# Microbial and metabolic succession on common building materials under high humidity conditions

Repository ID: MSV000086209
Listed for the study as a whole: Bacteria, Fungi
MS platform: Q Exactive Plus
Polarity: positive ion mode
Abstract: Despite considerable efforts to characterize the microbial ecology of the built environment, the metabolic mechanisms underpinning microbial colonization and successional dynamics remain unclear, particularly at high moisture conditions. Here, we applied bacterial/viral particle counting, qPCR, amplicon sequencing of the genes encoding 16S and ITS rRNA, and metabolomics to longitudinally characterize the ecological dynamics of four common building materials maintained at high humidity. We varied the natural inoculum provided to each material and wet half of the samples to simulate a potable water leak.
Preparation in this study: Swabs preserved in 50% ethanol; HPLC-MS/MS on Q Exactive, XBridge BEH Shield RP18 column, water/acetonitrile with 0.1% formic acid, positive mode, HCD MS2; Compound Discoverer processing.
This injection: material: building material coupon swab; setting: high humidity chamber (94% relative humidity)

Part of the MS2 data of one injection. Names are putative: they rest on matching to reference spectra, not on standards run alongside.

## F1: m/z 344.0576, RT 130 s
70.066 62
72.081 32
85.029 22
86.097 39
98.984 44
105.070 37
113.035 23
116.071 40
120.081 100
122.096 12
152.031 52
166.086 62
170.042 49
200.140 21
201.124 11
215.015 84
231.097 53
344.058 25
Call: Likely formula C11H15NO10 ([M+Na]+, ion C11H15NNaO10+). Likely class: Carboxylic acids and derivatives. (p = 0.97).
Possible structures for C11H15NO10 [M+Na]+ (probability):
O=C(O)CCC(NC(=O)CC(O)(CC(=O)O)C(=O)O)C(=O)O: 8%
O=C(O)CCC(NC(=O)C(O)(CC(=O)O)CC(=O)O)C(=O)O: 4%
none of these: 88%
Peak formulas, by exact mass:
m/z 70.066 C4H8N+
m/z 72.081 C4H10N+
m/z 85.029 C4H5O2+
m/z 86.097 C5H12N+
m/z 105.070 C8H9+
m/z 116.071 C5H10NO2+
m/z 120.081 C8H10N+
m/z 152.031 C5H7NNaO3+
m/z 170.042 C5H9NNaO4+
m/z 215.015 C6H8NaO7+
m/z 344.058 C11H15NNaO10+ (precursor)

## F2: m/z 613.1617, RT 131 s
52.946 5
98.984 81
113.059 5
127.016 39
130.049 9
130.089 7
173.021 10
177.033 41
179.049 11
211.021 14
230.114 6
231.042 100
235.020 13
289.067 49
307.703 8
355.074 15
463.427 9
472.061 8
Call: No confident match or formula.

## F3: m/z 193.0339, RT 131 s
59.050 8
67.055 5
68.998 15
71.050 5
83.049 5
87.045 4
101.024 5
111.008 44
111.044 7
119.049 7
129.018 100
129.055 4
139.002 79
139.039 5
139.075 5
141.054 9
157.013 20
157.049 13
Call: Likely formula C6H8O7 ([M+H]+, ion C6H9O7+). Likely class: Carboxylic acids and derivatives. (p = 0.96).
Possible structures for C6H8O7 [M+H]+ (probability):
Citric acid, O=C(O)CC(O)(CC(=O)O)C(=O)O: 42%
2,3,4,5-tetrahydroxy-6-oxohex-2-enoic acid, O=CC(O)C(O)C(O)=C(O)C(=O)O: 17%
2-[(3R)-3,5,5-trihydroxy-2-oxooxolan-3-yl]acetic acid, O=C(O)CC1(O)CC(O)(O)OC1=O: 5%
3,5,6-trihydroxy-4-oxooxane-2-carboxylic acid, O=C1C(O)C(O)OC(C(=O)O)C1O: 5%
none of these: 31%
Peak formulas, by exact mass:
m/z 59.050 C3H7O+
m/z 68.998 C3HO2+
m/z 71.050 C4H7O+
m/z 87.045 C4H7O2+
m/z 101.024 C4H5O3+
m/z 111.008 C5H3O3+
m/z 129.018 C5H5O4+
m/z 157.013 C6H5O5+

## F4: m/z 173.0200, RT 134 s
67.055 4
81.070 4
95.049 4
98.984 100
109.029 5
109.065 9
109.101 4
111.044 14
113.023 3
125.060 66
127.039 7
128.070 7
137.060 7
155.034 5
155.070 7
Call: Likely formula C3H9O6P ([M+H]+, ion C3H10O6P+). (p = 0.95).
Possible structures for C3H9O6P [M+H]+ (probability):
Glycerol 3-phosphate, O=P(O)(O)OCC(O)CO: 35%
1,1-dihydroxypropan-2-yl dihydrogen phosphate, CC(OP(=O)(O)O)C(O)O: 7%
Glycerol 2-phosphate, O=P(O)(O)OC(CO)CO: 6%
none of these: 52%
Peak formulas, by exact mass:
m/z 98.984 H4O4P+

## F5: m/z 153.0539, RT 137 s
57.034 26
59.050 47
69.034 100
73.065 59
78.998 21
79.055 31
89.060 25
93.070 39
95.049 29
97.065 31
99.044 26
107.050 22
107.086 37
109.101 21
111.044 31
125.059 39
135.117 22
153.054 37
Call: Composition C8H9O3+; not identified further. (p = 0.99).
Peak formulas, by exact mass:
m/z 57.034 C3H5O+
m/z 69.034 C4H5O+
m/z 79.055 C6H7+
m/z 95.049 C6H7O+
m/z 97.065 C6H9O+
m/z 99.044 C5H7O2+
m/z 107.050 C7H7O+
m/z 111.044 C6H7O2+
m/z 125.059 C7H9O2+
m/z 153.054 C8H9O3+ (precursor)

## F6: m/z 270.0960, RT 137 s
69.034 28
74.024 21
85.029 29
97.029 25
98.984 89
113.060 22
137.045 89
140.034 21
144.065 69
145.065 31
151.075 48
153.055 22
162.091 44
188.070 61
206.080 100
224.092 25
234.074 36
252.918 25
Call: Composition C12H16NO6+; not identified further. (p = 0.98).
Peak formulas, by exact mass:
m/z 69.034 C4H5O+
m/z 74.024 C2H4NO2+
m/z 85.029 C4H5O2+
m/z 97.029 C5H5O2+
m/z 113.060 C6H9O2+
m/z 137.045 C4H9O5+
m/z 140.034 C6H6NO3+
m/z 144.065 C6H10NO3+
m/z 145.065 C10H9O+
m/z 151.075 C9H11O2+
m/z 153.055 C8H9O3+
m/z 162.091 C10H12NO+
m/z 188.070 C11H10NO2+
m/z 206.080 C11H12NO3+
m/z 224.092 C11H14NO4+

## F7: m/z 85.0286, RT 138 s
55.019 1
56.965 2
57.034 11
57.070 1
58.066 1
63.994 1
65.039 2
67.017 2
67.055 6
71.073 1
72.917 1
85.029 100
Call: Likely formula C4H4O2 ([M+H]+, ion C4H5O2+). (p = 0.92).
Possible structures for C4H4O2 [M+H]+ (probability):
2(5H)-Furanone, O=C1C=CCO1: 9%
2-methoxycycloprop-2-en-1-one, COc1cc1=O: 4%
none of these: 87%
Peak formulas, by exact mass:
m/z 55.019 C3H3O+
m/z 57.034 C3H5O+
m/z 67.017 C4H3O+
m/z 85.029 C4H5O2+ (precursor)

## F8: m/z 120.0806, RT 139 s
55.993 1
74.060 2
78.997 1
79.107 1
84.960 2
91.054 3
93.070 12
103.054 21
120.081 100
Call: Composition C8H10N+; not identified further. (p = 1.00).
Peak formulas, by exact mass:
m/z 91.054 C7H7+
m/z 93.070 C7H9+
m/z 103.054 C8H7+
m/z 120.081 C8H10N+ (precursor)

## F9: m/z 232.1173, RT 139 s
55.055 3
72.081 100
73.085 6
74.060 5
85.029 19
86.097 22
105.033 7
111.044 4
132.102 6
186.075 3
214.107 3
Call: Likely formula C10H17NO5 ([M+H]+, ion C10H18NO5+). Likely class: Carboxylic acids and derivatives. (p = 0.92).
Peak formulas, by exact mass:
m/z 72.081 C4H10N+
m/z 74.060 C3H8NO+
m/z 85.029 C4H5O2+
m/z 86.097 C5H12N+
m/z 105.033 C7H5O+
m/z 132.102 C6H14NO2+

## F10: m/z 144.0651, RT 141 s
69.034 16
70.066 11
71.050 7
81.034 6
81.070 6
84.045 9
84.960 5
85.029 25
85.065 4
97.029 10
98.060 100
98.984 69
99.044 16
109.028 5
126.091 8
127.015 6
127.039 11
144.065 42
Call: Composition C6H10NO3+; not identified further. (p = 0.99).
Peak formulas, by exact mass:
m/z 69.034 C4H5O+
m/z 70.066 C4H8N+
m/z 71.050 C4H7O+
m/z 81.034 C5H5O+
m/z 84.045 C4H6NO+
m/z 85.029 C4H5O2+
m/z 85.065 C5H9O+
m/z 97.029 C5H5O2+
m/z 98.060 C5H8NO+
m/z 99.044 C5H7O2+
m/z 109.028 C6H5O2+
m/z 127.039 C6H7O3+
m/z 144.065 C6H10NO3+ (precursor)

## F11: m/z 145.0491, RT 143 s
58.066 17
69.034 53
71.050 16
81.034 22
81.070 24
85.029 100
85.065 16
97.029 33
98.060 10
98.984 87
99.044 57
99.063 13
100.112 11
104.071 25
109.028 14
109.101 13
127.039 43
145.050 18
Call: Composition C6H9O4+; not identified further. May be an in-source fragment. (p = 1.00).
Peak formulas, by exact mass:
m/z 69.034 C4H5O+
m/z 71.050 C4H7O+
m/z 81.034 C5H5O+
m/z 85.029 C4H5O2+
m/z 97.029 C5H5O2+
m/z 99.044 C5H7O2+
m/z 109.028 C6H5O2+
m/z 127.039 C6H7O3+
m/z 145.050 C6H9O4+ (precursor)

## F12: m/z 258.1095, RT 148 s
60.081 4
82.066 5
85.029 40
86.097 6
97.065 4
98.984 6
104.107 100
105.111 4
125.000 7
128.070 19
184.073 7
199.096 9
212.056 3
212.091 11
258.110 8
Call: Composition C8H21NO6P+; not identified further. (p = 0.96).
Peak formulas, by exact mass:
m/z 82.066 C5H8N+
m/z 85.029 C4H5O2+
m/z 86.097 C5H12N+
m/z 97.065 C6H9O+
m/z 98.984 H4O4P+
m/z 104.107 C5H14NO+
m/z 125.000 C2H6O4P+
m/z 128.070 C6H10NO2+
m/z 184.073 C5H15NO4P+
m/z 258.110 C8H21NO6P+ (precursor)

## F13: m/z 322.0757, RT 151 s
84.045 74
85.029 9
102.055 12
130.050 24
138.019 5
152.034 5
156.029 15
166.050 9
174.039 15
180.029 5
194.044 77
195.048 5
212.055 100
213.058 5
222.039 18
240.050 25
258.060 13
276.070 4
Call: Likely formula C11H15NO10 ([M+H]+, ion C11H16NO10+). Likely class: Carboxylic acids and derivatives. (p = 1.00).
Possible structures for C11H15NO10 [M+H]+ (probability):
O=C(O)CCC(NC(=O)CC(O)(CC(=O)O)C(=O)O)C(=O)O: 30%
O=C(O)CCC(NC(=O)C(O)(CC(=O)O)CC(=O)O)C(=O)O: 23%
NC(CCC(=O)O)C(=O)OC(CC(=O)O)(CC(=O)O)C(=O)O: 5%
none of these: 42%
Peak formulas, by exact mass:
m/z 84.045 C4H6NO+
m/z 85.029 C4H5O2+
m/z 102.055 C4H8NO2+
m/z 130.050 C5H8NO3+
m/z 138.019 C6H4NO3+
m/z 152.034 C7H6NO3+
m/z 156.029 C6H6NO4+
m/z 166.050 C8H8NO3+
m/z 174.039 C6H8NO5+
m/z 180.029 C8H6NO4+
m/z 194.044 C9H8NO4+
m/z 212.055 C9H10NO5+
m/z 222.039 C10H8NO5+
m/z 240.050 C10H10NO6+
m/z 258.060 C10H12NO7+

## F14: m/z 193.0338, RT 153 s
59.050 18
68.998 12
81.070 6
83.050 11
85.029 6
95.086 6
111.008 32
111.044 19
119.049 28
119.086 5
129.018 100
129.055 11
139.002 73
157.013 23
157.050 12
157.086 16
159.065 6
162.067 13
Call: Likely formula C6H8O7 ([M+H]+, ion C6H9O7+). (p = 0.96).
Possible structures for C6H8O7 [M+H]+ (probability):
Citric acid, O=C(O)CC(O)(CC(=O)O)C(=O)O: 47%
2-(dioxiran-3-ylmethyl)-2-hydroxybutanedioic acid, O=C(O)CC(O)(CC1OO1)C(=O)O: 6%
2-[(3R)-3,5,5-trihydroxy-2-oxooxolan-3-yl]acetic acid, O=C(O)CC1(O)CC(O)(O)OC1=O: 3%
none of these: 44%
Peak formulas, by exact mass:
m/z 59.050 C3H7O+
m/z 68.998 C3HO2+
m/z 85.029 C4H5O2+
m/z 111.008 C5H3O3+
m/z 129.018 C5H5O4+
m/z 157.013 C6H5O5+

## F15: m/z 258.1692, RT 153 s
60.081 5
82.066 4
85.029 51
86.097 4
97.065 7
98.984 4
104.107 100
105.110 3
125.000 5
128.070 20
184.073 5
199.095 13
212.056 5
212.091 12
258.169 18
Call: acylcarnitine; CAR 6:1; C13H23NO4; [M+H]+.
Peak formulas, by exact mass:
m/z 60.081 C3H10N+
m/z 85.029 C4H5O2+
m/z 86.097 C5H12N+
m/z 97.065 C6H9O+
m/z 104.107 C5H14NO+
m/z 128.070 C6H10NO2+
m/z 258.169 C13H24NO4+ (precursor)

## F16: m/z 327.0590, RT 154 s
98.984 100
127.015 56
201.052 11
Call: Unassigned.

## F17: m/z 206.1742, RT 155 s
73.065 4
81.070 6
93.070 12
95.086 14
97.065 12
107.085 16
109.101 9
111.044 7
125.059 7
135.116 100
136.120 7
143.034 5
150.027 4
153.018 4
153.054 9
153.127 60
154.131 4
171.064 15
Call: Likely formula C10H20O3 ([M+NH4]+, ion C10H24NO3+). (p = 0.98).
Peak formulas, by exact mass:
m/z 81.070 C6H9+
m/z 93.070 C7H9+
m/z 95.086 C7H11+
m/z 97.065 C6H9O+
m/z 107.085 C8H11+
m/z 109.101 C8H13+
m/z 135.116 C10H15+
m/z 153.127 C10H17O+

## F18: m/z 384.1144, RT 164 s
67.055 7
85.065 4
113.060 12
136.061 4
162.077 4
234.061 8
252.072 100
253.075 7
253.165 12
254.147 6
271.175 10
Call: [M+H]+ of C14H17N5O8. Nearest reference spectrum S-N6-succinyladenosine, O=C(O)CC(Nc1ncnc2c1ncn2C1OC(CO)C(O)C1O)C(=O)O; the fit is partial, so an isomer is as likely. Compound class: Purine nucleosides.

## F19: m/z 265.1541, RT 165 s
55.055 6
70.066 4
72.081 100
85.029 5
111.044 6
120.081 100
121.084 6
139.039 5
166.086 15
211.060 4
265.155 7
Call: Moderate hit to Valylphenylalanine, CC(C)C(N)C(=O)NC(Cc1ccccc1)C(=O)O; C14H20N2O3 as [M+H]+. The formula is firmer than the structure. Class: Organic acids and derivatives / Carboxylic acids and derivatives.
Peak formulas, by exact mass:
m/z 72.081 C4H10N+
m/z 120.081 C8H10N+
m/z 166.086 C9H12NO2+
m/z 265.155 C14H21N2O3+ (precursor)

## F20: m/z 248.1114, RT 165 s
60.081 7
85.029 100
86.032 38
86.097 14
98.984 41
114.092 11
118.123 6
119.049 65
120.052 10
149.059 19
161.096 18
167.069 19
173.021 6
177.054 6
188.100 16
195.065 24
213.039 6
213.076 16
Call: Level 3: CAR 3:1;O2 | C10H17NO6 | [M+H]+. Only the carbons, unsaturation and extra oxygens of the chain are known.
Peak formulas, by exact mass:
m/z 60.081 C3H10N+
m/z 85.029 C4H5O2+
m/z 86.097 C5H12N+
m/z 114.092 C6H12NO+
m/z 118.123 C6H16NO+
m/z 119.049 C8H7O+
m/z 149.059 C9H9O2+
m/z 177.054 C10H9O3+
m/z 195.065 C10H11O4+
m/z 213.076 C10H13O5+

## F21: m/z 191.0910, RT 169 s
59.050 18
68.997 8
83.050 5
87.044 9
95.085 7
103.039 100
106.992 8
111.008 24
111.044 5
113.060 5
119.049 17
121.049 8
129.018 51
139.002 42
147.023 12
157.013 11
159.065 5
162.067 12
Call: Composition C8H15O5+; not identified further. (p = 0.95).
Peak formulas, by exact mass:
m/z 59.050 C3H7O+
m/z 68.997 C3HO2+
m/z 83.050 C5H7O+
m/z 87.044 C4H7O2+
m/z 95.085 C7H11+
m/z 103.039 C4H7O3+
m/z 111.008 C5H3O3+
m/z 111.044 C6H7O2+
m/z 113.060 C6H9O2+
m/z 119.049 C8H7O+
m/z 121.049 C4H9O4+
m/z 129.018 C5H5O4+
m/z 159.065 C7H11O4+

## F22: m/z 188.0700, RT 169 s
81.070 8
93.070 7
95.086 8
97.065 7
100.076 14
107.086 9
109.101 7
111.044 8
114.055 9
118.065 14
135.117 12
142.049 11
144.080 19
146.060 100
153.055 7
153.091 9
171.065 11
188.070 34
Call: Composition C11H10NO2+; not identified further. (p = 1.00).
Peak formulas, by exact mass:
m/z 111.044 C6H7O2+
m/z 118.065 C8H8N+
m/z 144.080 C10H10N+
m/z 146.060 C9H8NO+
m/z 188.070 C11H10NO2+ (precursor)

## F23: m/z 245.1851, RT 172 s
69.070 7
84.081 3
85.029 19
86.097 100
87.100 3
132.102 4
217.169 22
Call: Composition C12H25N2O3+; not identified further. Likely class: Carboxylic acids and derivatives. (p = 1.00).
Peak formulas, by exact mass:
m/z 69.070 C5H9+
m/z 85.029 C4H5O2+
m/z 86.097 C5H12N+

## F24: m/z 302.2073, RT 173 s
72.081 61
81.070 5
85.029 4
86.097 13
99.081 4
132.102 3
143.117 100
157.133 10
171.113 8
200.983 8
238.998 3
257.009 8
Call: Likely formula C14H27N3O4 ([M+H]+, ion C14H28N3O4+). (p = 0.96).
Possible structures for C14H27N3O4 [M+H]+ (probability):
Ala-Val-Ile, CCC(C)C(NC(=O)C(NC(=O)C(C)N)C(C)C)C(=O)O: 17%
Ala-Val-Leu, CC(C)CC(NC(=O)C(NC(=O)C(C)N)C(C)C)C(=O)O: 12%
none of these: 71%
Peak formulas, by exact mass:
m/z 72.081 C4H10N+
m/z 81.070 C6H9+
m/z 85.029 C4H5O2+
m/z 86.097 C5H12N+
m/z 99.081 C6H11O+
m/z 143.117 C7H15N2O+
m/z 157.133 C8H17N2O+
m/z 171.113 C8H15N2O2+

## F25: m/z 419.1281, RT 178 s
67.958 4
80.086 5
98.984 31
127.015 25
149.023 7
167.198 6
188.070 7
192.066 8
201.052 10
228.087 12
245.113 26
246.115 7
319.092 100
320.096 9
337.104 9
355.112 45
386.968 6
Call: Composition C16H23N2O11+; not identified further. Another ion of the same compound would help confirm this. (p = 0.96).
Peak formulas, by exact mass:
m/z 149.023 C8H5O3+
m/z 188.070 C11H10NO2+
m/z 192.066 C10H10NO3+
m/z 228.087 C10H14NO5+
m/z 245.113 C10H17N2O5+
m/z 319.092 C15H15N2O6+
m/z 337.104 C15H17N2O7+

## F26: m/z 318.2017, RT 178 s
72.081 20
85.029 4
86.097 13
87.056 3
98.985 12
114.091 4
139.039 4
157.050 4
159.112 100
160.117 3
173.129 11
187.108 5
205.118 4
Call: Likely formula C14H27N3O5 ([M+H]+, ion C14H28N3O5+). Likely class: Carboxylic acids and derivatives. (p = 0.96).
Possible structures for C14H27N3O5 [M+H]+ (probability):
Ser-Val-Leu, CC(C)CC(NC(=O)C(NC(=O)C(N)CO)C(C)C)C(=O)O: 15%
Ser-Val-Ile, CCC(C)C(NC(=O)C(NC(=O)C(N)CO)C(C)C)C(=O)O: 12%
none of these: 73%
Peak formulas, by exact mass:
m/z 72.081 C4H10N+
m/z 86.097 C5H12N+
m/z 114.091 C6H12NO+
m/z 139.039 C7H7O3+
m/z 159.112 C7H15N2O2+
m/z 173.129 C8H17N2O2+
m/z 187.108 C8H15N2O3+

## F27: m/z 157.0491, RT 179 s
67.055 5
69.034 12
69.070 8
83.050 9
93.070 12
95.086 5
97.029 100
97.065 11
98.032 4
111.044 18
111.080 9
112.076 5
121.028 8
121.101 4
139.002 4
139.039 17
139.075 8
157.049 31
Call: Composition C7H9O4+; not identified further. (p = 1.00).
Peak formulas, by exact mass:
m/z 67.055 C5H7+
m/z 69.034 C4H5O+
m/z 69.070 C5H9+
m/z 83.050 C5H7O+
m/z 97.029 C5H5O2+
m/z 111.044 C6H7O2+
m/z 121.028 C7H5O2+
m/z 139.039 C7H7O3+
m/z 157.049 C7H9O4+ (precursor)

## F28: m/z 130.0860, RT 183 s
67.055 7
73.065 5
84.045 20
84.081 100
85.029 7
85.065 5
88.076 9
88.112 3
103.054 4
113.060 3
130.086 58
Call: Likely formula C6H11NO2 ([M+H]+, ion C6H12NO2+). (p = 0.93).
Peak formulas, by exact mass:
m/z 67.055 C5H7+
m/z 73.065 C4H9O+
m/z 84.045 C4H6NO+
m/z 84.081 C5H10N+
m/z 85.029 C4H5O2+
m/z 85.065 C5H9O+
m/z 88.076 C4H10NO+
m/z 130.086 C6H12NO2+ (precursor)

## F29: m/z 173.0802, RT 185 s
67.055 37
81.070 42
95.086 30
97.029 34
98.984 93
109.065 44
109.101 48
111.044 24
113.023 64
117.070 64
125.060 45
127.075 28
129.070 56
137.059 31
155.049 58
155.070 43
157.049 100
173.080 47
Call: Composition C8H13O4+; not identified further. (p = 0.99).
Peak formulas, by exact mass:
m/z 67.055 C5H7+
m/z 81.070 C6H9+
m/z 95.086 C7H11+
m/z 97.029 C5H5O2+
m/z 109.065 C7H9O+
m/z 111.044 C6H7O2+
m/z 113.023 C5H5O3+
m/z 125.060 C7H9O2+
m/z 127.075 C7H11O2+
m/z 137.059 C8H9O2+
m/z 155.070 C8H11O3+
m/z 157.049 C7H9O4+
m/z 173.080 C8H13O4+ (precursor)
